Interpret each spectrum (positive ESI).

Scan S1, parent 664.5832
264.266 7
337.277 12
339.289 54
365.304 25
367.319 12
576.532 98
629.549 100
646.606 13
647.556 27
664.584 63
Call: The ion is C41H78NO5+. RT 8.3 min.
Assigned peaks: m/z 337.277 C24H35N+•; m/z 339.289 C21H39O3+; m/z 365.304 C23H41O3+; m/z 367.319 C23H43O3+; m/z 576.532 C37H70NO3+; m/z 629.549 C41H73O4+; m/z 647.556 C41H75O5+; m/z 664.584 C41H78NO5+ precursor

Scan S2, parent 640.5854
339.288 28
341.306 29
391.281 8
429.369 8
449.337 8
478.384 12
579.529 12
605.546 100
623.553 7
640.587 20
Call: Level 3: DG 18:0_18:1 | C39H74O5 | [M+NH4]+. RT 8.5 min.
Assigned peaks: m/z 339.288 C21H39O3+; m/z 341.306 C21H41O3+; m/z 605.546 C39H73O4+; m/z 640.587 C39H78NO5+ precursor

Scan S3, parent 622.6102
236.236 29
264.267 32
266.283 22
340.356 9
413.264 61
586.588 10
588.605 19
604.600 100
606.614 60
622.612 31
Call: [M+H]+ of Cer 40:1;O2, C40H79NO3 (rule-based lipid annotation). RT 8.7 min.
Assigned peaks: m/z 236.236 C16H30N+; m/z 264.267 C18H34N+; m/z 266.283 C18H36N+; m/z 340.356 C22H46NO+; m/z 586.588 C40H76NO+; m/z 604.600 C40H78NO2+; m/z 622.612 C40H80NO3+ precursor

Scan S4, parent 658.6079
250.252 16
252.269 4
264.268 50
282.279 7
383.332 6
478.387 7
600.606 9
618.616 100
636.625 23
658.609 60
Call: Ion C41H81NNaO3+, likely [M+Na]+ of C41H81NO3; structure open. RT 8.8 min.
Assigned peaks: m/z 250.252 C17H32N+; m/z 252.269 C17H34N+; m/z 264.268 C18H34N+; m/z 282.279 C18H36NO+; m/z 658.609 C41H81NNaO3+ precursor

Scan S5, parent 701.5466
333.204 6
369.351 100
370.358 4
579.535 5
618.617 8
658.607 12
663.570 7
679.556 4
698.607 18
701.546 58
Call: Ion C45H74NaO4+, likely [M+Na]+ of C45H74O4; structure open. Another ion of the same compound would help confirm this. RT 8.8 min.
Assigned peaks: m/z 369.351 C27H45+; m/z 701.546 C45H74NaO4+ precursor

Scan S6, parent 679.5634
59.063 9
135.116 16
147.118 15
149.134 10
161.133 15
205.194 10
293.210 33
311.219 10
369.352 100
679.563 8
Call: The ion is C45H75O4+. RT 8.9 min.
Assigned peaks: m/z 135.116 C10H15+; m/z 161.133 C12H17+; m/z 205.194 C15H25+; m/z 293.210 C18H29O3+; m/z 369.352 C27H45+; m/z 679.563 C45H75O4+ precursor

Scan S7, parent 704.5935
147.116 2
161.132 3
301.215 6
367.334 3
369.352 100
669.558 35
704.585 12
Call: Lipid CE 20:5;O (C47H74O3, [M+NH4]+); chains and positions are not fixed. RT 9.0 min.
Assigned peaks: m/z 301.215 C20H29O2+; m/z 369.352 C27H45+; m/z 669.558 C47H73O2+

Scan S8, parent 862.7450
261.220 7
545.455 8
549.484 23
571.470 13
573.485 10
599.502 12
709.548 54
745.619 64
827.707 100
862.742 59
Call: The ion is C53H100NO7+. RT 9.1 min.
Assigned peaks: m/z 261.220 C18H29O+; m/z 545.455 C35H61O4+; m/z 549.484 C35H65O4+; m/z 573.485 C37H65O4+; m/z 745.619 C46H83NO6+•; m/z 827.707 C53H95O6+; m/z 862.742 C53H100NO7+ precursor

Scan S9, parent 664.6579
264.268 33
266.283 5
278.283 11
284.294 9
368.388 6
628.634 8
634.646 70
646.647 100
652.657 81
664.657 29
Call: Lipid: Cer 43:1;O2 (C43H85NO3, [M+H]+). RT 9.1 min.
Assigned peaks: m/z 264.268 C18H34N+; m/z 266.283 C18H36N+; m/z 278.283 C19H36N+; m/z 284.294 C18H38NO+; m/z 368.388 C24H50NO+; m/z 628.634 C43H82NO+; m/z 634.646 C42H84NO2+; m/z 646.647 C43H84NO2+; m/z 664.657 C43H86NO3+ precursor

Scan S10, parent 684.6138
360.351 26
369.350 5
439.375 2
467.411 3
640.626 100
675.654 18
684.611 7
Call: The ion is C41H82NO6+. Likely class: Glycerolipids. RT 9.2 min.
Assigned peaks: m/z 369.350 C27H45+; m/z 640.626 C40H82NO4+; m/z 684.611 C41H82NO6+ precursor

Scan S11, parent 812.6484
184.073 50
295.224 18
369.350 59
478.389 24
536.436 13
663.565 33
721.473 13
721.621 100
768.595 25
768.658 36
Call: Precursor ion composition C47H91NO7P+; no structure assigned. RT 9.6 min.
Assigned peaks: m/z 184.073 C5H15NO4P+; m/z 369.350 C27H45+; m/z 478.389 C29H52NO4+; m/z 536.436 C33H61O3P+•; m/z 768.658 C46H91NO5P+

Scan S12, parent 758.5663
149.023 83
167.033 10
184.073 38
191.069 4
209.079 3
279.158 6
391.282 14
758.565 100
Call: Lipid PC 34:2 (C42H80NO8P, [M+H]+); chains and positions are not fixed. RT 9.7 min.
Assigned peaks: m/z 149.023 C8H5O3+; m/z 167.033 C8H7O4+; m/z 184.073 C5H15NO4P+; m/z 191.069 C11H11O3+; m/z 279.158 C16H23O4+; m/z 391.282 C24H39O4+; m/z 758.565 C42H81NO8P+ precursor

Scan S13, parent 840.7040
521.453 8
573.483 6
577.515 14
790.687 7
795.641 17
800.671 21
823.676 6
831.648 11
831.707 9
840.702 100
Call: The ion is C53H94NO6+. Likely class: Glycerolipids. RT 9.7 min.
Assigned peaks: m/z 521.453 C33H61O4+; m/z 577.515 C37H69O4+; m/z 790.687 C49H92NO6+; m/z 800.671 C50H90NO6+; m/z 823.676 C53H91O6+; m/z 840.702 C53H94NO6+ precursor

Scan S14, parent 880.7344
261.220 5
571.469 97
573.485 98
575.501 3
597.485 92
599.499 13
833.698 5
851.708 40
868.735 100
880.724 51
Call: The ion is C56H98NO6+. Likely class: Glycerolipids. RT 9.8 min.
Assigned peaks: m/z 261.220 C18H29O+; m/z 571.469 C37H63O4+; m/z 573.485 C37H65O4+; m/z 597.485 C39H65O4+; m/z 599.499 C39H67O4+; m/z 833.698 C55H93O5+; m/z 851.708 C55H95O6+

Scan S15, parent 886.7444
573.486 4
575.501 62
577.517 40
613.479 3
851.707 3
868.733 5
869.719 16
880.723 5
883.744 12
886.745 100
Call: Best ion formula, uncertain: C55H100NO7+. RT 9.8 min.
Assigned peaks: m/z 573.486 C37H65O4+; m/z 575.501 C37H67O4+; m/z 577.517 C37H69O4+; m/z 613.479 C39H65O5+; m/z 851.707 C55H95O6+; m/z 868.733 C55H98NO6+; m/z 869.719 C55H97O7+; m/z 886.745 C55H100NO7+ precursor

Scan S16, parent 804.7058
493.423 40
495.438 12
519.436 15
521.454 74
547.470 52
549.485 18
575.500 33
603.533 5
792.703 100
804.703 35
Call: The ion is C50H94NO6+. RT 9.8 min.
Assigned peaks: m/z 493.423 C31H57O4+; m/z 495.438 C31H59O4+; m/z 521.454 C33H61O4+; m/z 547.470 C35H63O4+; m/z 549.485 C35H65O4+; m/z 575.500 C37H67O4+; m/z 603.533 C39H71O4+; m/z 804.703 C50H94NO6+ precursor

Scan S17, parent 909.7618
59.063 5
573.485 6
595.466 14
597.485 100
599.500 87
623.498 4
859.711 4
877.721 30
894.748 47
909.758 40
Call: The ion is C57H101N2O6+. Another ion of the same compound would help confirm this. RT 9.9 min.
Assigned peaks: m/z 595.466 C34H63N2O6+; m/z 623.498 C36H67N2O6+; m/z 909.758 C57H101N2O6+ precursor

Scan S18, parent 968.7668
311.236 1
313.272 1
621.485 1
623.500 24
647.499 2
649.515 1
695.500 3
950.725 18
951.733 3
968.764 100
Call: triacylglycerol; TG 60:12; C63H98O6; [M+NH4]+. RT 10.0 min.
Assigned peaks: m/z 311.236 C22H31O+; m/z 623.500 C41H67O4+; m/z 647.499 C43H67O4+; m/z 649.515 C43H69O4+; m/z 695.500 C47H67O4+; m/z 968.764 C63H102NO6+ precursor

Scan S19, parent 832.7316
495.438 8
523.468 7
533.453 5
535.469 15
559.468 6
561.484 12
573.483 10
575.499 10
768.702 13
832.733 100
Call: The ion is C52H98NO6+. RT 10.1 min.
Assigned peaks: m/z 495.438 C31H59O4+; m/z 523.468 C33H63O4+; m/z 533.453 C34H61O4+; m/z 535.469 C34H63O4+; m/z 559.468 C36H63O4+; m/z 561.484 C36H65O4+; m/z 575.499 C37H67O4+; m/z 768.702 C47H94NO6+; m/z 832.733 C52H98NO6+ precursor

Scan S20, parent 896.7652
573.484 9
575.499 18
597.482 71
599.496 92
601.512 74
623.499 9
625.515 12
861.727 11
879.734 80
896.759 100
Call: The ion is best explained as C57H102NO6+. RT 10.1 min.
Assigned peaks: m/z 573.484 C37H65O4+; m/z 575.499 C37H67O4+; m/z 623.499 C41H67O4+; m/z 625.515 C41H69O4+; m/z 861.727 C57H97O5+; m/z 896.759 C57H102NO6+ precursor

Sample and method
Organism: Homo sapiens
Study design: Human plasma lipidomics after dietary interventions: a saturated versus monounsaturated fat diet for 4 weeks, or overfeeding for 2 weeks. Runs are mostly individual plasma samples plus reference pooled samples.
Material: plasma
Project: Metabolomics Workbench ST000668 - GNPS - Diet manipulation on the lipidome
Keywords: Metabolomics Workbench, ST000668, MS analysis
